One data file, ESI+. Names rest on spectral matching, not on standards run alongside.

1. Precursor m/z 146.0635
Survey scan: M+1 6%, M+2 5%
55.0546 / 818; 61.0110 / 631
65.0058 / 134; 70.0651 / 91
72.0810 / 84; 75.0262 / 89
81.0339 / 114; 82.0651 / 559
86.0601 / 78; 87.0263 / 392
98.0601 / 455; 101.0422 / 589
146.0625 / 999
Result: The ion is C6H12NOS+. Likely class: Sulfoxides. RT = 6.6 min Energy setting: 30.

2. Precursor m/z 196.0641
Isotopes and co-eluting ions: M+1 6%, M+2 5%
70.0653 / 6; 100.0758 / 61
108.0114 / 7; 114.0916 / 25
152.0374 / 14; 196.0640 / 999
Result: C6H13NO4S, seen as [M+H]+. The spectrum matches MES, O=S(=O)(O)CCN1CCOCC1 (MSI level 2). Class: Organoheterocyclic compounds > Oxazinanes. RT = 6.6 min Energy setting: 30.

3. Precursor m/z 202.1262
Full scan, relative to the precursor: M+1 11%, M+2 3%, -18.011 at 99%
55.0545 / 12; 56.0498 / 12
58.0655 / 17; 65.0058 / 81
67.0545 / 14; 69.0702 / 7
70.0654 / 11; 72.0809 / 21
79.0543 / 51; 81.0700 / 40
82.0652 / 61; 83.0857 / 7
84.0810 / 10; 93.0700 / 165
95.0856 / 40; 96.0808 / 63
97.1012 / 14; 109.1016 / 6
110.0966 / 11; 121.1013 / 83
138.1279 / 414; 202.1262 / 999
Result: Level 2: 9-methanesulfinylnonanenitrile | C10H19NOS | [M+H]+ | CS(=O)CCCCCCCCC#N. RT = 6.6 min Energy setting: 30.

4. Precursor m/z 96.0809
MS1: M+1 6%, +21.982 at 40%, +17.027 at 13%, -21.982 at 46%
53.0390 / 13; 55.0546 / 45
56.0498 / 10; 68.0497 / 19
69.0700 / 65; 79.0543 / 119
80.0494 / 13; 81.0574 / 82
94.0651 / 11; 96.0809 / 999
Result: The ion is C6H10N+. RT = 6.6 min Energy setting: 30.

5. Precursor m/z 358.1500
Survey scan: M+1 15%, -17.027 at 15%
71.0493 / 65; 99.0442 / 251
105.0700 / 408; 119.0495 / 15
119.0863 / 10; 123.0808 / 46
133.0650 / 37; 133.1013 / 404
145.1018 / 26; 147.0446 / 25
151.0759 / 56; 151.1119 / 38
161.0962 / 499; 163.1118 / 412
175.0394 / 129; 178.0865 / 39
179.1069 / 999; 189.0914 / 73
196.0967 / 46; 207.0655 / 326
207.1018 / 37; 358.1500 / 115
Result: C16H24NO8+; most likely C16H20O8 as [M+NH4]+. No structure assigned. RT = 6.6 min Energy setting: 30.

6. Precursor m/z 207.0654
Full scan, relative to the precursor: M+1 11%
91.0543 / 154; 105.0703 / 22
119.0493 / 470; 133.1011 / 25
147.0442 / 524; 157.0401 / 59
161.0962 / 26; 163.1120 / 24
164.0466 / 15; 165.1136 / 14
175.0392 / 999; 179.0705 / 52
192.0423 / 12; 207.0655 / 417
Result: The ion is C11H11O4+. Likely class: Cinnamic acids and derivatives. RT = 6.6 min Energy setting: 30.

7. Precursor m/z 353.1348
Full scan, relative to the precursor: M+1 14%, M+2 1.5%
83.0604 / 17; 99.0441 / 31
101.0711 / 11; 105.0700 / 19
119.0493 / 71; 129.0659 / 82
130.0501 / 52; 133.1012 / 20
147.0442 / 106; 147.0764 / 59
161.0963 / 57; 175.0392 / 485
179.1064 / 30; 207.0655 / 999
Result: C16H21N2O7+; most likely C16H20N2O7 as [M+H]+. No structure assigned. Likely class: Carboxylic acids and derivatives. RT = 6.6 min Energy setting: 30.
Ranked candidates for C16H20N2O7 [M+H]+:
- 0.22 COc1cc(C=CC(=O)NC(CCC(N)=O)C(=O)O)cc(OC)c1O (in silico)
- 0.78 other

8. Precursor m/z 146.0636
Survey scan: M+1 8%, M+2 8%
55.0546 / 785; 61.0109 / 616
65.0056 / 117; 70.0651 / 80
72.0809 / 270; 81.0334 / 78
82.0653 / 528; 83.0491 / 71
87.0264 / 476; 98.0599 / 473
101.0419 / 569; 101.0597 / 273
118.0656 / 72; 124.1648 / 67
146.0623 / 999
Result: The ion is C6H12NOS+. Likely class: Sulfoxides. RT = 6.6 min Energy setting: 30.

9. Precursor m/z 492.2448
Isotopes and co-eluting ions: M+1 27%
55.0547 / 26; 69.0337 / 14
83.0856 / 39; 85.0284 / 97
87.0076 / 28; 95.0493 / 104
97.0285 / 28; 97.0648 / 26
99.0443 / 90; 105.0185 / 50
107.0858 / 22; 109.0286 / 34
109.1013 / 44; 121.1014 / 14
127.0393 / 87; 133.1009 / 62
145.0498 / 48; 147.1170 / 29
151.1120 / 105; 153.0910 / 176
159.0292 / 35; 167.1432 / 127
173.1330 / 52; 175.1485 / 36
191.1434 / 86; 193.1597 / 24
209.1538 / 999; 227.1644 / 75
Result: C22H38NO11+; most likely C22H34O11 as [M+NH4]+. No structure assigned. RT = 6.6 min Energy setting: 30.

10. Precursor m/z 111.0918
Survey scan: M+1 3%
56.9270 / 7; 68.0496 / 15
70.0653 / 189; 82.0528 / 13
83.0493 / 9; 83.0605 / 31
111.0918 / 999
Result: The ion is C6H11N2+. RT = 6.6 min Energy setting: 30.

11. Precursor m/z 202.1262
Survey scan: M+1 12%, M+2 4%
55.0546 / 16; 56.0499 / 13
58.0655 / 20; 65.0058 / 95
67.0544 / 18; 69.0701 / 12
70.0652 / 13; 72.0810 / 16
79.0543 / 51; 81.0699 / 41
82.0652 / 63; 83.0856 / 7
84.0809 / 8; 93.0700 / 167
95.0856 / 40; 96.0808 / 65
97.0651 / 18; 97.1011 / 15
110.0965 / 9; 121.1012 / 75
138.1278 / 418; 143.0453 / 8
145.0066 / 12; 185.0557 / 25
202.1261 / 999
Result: Level 3: C10H19NOS | [M+H]+ | 9-methanesulfinylnonanenitrile or isomer | CS(=O)CCCCCCCCC#N. RT = 6.6 min Energy setting: 30.

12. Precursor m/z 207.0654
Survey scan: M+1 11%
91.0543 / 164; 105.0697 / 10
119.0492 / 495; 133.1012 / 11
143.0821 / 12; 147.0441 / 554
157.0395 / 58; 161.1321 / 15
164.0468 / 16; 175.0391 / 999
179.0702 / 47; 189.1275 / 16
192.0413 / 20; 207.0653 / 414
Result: The ion is C11H11O4+. Likely class: Cinnamic acids and derivatives. RT = 6.6 min Energy setting: 30.

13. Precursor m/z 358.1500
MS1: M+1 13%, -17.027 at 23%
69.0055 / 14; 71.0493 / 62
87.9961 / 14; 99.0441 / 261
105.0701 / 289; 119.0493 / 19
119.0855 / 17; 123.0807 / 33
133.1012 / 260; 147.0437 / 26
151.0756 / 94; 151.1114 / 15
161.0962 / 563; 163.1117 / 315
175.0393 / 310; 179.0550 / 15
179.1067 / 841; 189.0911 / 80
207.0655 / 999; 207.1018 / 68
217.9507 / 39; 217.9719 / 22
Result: C16H24NO8+; most likely C16H20O8 as [M+NH4]+. No structure assigned. RT = 6.6 min Energy setting: 30.

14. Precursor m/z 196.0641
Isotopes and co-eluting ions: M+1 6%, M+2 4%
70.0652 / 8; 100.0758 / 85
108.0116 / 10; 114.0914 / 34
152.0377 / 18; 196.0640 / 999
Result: MES, C6H13NO4S, [M+H]+, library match (level 2). SMILES S(=O)(=O)(O)CCN1CCOCC1. Class: Oxazinanes. RT = 6.7 min Energy setting: 30.

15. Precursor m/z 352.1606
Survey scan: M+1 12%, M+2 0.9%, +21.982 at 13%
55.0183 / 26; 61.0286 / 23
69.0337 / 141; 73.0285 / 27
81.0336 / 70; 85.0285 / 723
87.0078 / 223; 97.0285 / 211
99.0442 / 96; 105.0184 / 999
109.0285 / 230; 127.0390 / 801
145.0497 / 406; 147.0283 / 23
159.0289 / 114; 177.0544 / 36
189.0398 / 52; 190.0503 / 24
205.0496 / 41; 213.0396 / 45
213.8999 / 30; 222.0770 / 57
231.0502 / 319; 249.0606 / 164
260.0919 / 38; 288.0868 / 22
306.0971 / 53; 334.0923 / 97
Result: C14H26NO9+; most likely C14H22O9 as [M+NH4]+. No structure assigned. RT = 6.7 min Energy setting: 30.
Ranked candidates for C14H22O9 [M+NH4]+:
- 0.10 CC(C)=CCOC1OC(COC(=O)CC(=O)O)C(O)C(O)C1O (in silico)
- 0.04 C=CC(C)(C)OC1OC(COC(=O)CC(=O)O)C(O)C(O)C1O (in silico)
- 0.86 other

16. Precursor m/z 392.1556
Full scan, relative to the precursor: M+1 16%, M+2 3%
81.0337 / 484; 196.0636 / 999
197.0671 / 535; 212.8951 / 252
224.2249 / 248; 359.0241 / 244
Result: Unknown. RT = 6.7 min Energy setting: 30.

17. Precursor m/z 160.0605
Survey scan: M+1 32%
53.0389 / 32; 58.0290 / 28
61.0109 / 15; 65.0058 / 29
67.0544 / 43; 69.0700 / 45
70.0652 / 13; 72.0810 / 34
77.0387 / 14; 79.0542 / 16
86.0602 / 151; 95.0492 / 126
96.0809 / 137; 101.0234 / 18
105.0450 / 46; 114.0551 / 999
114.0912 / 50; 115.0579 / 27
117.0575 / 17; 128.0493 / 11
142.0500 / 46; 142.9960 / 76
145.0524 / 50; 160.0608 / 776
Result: No confident match or formula. RT = 6.7 min Energy setting: 30.

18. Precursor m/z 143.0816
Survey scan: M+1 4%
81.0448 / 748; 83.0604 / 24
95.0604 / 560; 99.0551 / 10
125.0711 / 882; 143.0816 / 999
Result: C6H11N2O2+; most likely C6H10N2O2 as [M+H]+. No structure assigned. RT = 6.7 min Energy setting: 30.

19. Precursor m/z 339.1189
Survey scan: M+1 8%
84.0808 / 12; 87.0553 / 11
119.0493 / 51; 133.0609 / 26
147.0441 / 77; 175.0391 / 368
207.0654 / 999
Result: C15H19N2O7+; most likely C15H18N2O7 as [M+H]+. No structure assigned. RT = 6.7 min Energy setting: 30.
Ranked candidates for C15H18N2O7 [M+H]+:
- 0.17 COc1cc(C=CC(=O)NC(CC(N)=O)C(=O)O)cc(OC)c1O (in silico)
- 0.83 other

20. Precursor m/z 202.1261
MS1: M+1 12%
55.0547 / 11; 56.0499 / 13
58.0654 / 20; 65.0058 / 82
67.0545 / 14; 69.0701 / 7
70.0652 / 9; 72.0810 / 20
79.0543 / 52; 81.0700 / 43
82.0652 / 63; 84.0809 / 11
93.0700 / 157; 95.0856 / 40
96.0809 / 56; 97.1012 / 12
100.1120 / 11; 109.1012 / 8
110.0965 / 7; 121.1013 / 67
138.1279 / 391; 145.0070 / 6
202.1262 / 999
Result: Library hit: 9-methanesulfinylnonanenitrile; C10H19NOS; [M+H]+; CS(=O)CCCCCCCCC#N. Belongs to Organosulfur compounds / Sulfoxides. RT = 6.7 min Energy setting: 30.

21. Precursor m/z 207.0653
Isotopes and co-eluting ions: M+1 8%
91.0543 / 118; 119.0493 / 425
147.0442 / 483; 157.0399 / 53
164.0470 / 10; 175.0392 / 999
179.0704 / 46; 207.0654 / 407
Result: The ion is C11H11O4+. Likely class: Cinnamic acids and derivatives. RT = 6.7 min Energy setting: 30.

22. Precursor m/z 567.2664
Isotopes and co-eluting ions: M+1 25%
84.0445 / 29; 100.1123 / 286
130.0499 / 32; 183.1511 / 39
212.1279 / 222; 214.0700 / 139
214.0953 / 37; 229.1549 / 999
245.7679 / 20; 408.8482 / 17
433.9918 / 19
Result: No annotation. RT = 6.7 min Energy setting: 30.

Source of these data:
Species: Arabidopsis thaliana
Acquired on: Thermo Q Exactive HF hybrid Orbitrap
Sample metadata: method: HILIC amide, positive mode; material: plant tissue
Data set: Arabidopsis Nit1 knockout metabolomics
